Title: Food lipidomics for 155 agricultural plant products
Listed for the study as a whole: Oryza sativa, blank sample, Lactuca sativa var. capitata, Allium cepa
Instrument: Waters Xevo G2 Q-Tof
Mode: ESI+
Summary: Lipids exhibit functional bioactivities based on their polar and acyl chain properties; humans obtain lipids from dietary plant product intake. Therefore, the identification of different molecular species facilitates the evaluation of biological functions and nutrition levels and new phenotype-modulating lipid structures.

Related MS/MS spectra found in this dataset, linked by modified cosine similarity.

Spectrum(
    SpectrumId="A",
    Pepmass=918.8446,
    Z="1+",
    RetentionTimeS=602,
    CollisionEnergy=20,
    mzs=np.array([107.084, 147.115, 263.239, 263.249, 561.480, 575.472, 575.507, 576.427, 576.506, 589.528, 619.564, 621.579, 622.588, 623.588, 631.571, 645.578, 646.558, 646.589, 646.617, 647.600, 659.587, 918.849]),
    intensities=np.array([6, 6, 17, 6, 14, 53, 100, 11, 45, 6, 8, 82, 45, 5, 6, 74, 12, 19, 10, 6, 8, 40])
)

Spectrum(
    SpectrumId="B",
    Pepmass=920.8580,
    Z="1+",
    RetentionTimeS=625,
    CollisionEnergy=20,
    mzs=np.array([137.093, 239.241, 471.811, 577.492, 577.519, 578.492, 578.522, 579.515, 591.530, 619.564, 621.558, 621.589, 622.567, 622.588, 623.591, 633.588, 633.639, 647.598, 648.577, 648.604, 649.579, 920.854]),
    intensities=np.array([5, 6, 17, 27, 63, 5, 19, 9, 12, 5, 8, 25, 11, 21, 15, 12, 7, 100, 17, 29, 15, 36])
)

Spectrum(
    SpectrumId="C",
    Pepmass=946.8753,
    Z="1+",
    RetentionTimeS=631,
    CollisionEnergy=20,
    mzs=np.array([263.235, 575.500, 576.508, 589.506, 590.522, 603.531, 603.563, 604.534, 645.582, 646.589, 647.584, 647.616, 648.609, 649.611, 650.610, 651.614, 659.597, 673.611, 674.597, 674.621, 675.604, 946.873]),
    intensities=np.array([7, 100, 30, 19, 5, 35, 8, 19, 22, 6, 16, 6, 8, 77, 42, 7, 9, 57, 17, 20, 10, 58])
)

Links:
A to C: +28.031, +C2H4
A to B: +2.013, +H2

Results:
A: Level 3: TG 55:2 | C58H108O6 | [M+NH4]+.
C: The ion is best explained as C60H116NO6+.
B: triacylglycerol; TG 55:1; C58H110O6; [M+NH4]+.
